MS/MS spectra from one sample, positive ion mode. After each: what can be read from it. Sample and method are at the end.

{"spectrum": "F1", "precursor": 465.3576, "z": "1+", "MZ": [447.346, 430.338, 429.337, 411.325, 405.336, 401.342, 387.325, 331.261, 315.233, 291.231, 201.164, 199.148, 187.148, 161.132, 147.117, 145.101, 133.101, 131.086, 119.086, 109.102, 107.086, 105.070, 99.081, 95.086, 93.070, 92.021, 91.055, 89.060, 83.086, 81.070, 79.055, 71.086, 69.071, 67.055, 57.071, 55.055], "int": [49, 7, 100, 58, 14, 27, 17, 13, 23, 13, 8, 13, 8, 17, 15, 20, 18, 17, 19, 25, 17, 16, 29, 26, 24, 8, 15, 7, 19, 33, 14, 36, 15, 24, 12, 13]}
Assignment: Ion formula C28H49O5+; adduct and structure open. Retention 4.2 min.

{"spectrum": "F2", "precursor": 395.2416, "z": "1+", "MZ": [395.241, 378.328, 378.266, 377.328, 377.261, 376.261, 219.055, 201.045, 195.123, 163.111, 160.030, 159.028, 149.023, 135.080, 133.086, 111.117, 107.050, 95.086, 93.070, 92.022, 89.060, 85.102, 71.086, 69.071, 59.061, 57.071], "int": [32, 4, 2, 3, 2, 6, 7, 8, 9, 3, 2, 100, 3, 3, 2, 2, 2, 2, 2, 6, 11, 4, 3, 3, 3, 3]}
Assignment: Unknown. Retention 4.5 min.

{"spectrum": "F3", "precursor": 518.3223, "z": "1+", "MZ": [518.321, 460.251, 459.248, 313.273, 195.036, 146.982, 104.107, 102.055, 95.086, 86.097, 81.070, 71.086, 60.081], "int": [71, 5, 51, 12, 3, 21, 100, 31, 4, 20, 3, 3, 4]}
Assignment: Lipid LPC 16:0 (C24H50NO7P, [M+Na]+), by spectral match. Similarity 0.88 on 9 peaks. Retention 4.3 min.

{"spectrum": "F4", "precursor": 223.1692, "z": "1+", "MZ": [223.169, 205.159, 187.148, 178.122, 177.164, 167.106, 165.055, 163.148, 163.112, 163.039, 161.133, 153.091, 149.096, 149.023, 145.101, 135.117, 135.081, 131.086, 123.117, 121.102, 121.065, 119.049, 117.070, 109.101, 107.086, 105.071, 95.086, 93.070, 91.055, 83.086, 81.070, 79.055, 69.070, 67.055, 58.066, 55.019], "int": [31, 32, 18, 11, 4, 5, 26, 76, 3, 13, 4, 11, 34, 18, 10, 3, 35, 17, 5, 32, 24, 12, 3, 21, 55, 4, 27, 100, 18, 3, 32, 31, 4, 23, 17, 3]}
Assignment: Ion formula C14H23O2+; adduct and structure open. Retention 4.5 min.

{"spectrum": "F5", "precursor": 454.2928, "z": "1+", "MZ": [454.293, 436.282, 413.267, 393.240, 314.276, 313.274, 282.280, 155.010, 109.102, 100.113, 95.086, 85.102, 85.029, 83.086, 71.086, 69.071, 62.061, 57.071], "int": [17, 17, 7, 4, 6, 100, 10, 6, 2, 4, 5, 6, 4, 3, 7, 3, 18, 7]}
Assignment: Fragments are those of a lysophosphatidylethanolamine. Mass fits LPE 16:0, C21H44NO7P, as [M+H]+. Retention 4.1 min.

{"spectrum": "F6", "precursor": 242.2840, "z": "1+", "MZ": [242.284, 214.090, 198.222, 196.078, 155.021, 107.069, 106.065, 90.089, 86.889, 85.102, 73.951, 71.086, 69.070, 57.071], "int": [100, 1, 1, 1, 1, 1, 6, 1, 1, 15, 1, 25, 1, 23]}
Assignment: Ion formula C16H36N+; adduct and structure open. Retention 4.2 min.

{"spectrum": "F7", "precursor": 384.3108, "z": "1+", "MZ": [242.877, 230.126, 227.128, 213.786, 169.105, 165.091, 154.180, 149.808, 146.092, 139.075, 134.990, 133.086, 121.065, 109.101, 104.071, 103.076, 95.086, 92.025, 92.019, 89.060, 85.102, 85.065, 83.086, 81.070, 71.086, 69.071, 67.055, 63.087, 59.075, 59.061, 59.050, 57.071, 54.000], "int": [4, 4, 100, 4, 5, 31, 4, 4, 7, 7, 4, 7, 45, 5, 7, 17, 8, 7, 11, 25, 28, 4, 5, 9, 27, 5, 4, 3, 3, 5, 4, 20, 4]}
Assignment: Ion C22H42NO4+, likely [M+NH4]+ of C22H38O4; structure open. Retention 4.1 min.

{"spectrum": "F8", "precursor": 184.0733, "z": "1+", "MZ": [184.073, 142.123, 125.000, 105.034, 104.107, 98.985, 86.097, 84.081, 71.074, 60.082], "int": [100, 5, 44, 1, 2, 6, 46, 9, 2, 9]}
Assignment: Ion formula C5H15NO4P+; adduct and structure open. May be an in-source fragment. Retention 4.1 min.

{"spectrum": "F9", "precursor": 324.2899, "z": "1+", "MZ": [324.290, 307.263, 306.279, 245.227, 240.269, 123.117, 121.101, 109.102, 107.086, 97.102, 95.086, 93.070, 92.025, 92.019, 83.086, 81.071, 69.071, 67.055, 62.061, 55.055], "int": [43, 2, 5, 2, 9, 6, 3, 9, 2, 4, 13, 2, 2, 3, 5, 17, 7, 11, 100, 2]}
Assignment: [M+H]+ of NAE 18:2, C20H37NO2. Retention 4.3 min.

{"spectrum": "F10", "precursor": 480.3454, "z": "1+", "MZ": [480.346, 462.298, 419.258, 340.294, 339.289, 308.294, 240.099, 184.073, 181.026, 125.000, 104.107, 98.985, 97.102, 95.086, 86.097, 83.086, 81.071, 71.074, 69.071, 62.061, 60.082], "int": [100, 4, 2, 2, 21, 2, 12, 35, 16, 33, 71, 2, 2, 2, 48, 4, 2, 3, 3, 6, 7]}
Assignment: Ion C24H51NO6P+, likely [M+H]+ of C24H50NO6P; structure open. Retention 4.3 min.

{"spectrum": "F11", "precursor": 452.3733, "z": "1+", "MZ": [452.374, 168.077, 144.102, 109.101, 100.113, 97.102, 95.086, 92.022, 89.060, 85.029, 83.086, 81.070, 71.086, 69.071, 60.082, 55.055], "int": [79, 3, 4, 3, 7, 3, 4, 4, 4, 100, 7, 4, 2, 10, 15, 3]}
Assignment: Ion formula C27H50NO4+; adduct and structure open. Retention 4.2 min.

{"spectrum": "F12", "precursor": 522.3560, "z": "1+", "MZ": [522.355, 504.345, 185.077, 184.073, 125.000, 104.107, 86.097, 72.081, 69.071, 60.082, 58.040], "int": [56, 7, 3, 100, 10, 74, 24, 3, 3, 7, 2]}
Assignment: lysophosphatidylcholine; LPC 18:1; C26H52NO7P; [M+H]+. Retention 4.4 min.

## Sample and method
Organism or sample type: Homo sapiens
Instrument: Q-Exactive MS
Study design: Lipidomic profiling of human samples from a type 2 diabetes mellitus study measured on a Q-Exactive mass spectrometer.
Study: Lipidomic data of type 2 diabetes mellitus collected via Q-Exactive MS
Tags: metabolomics
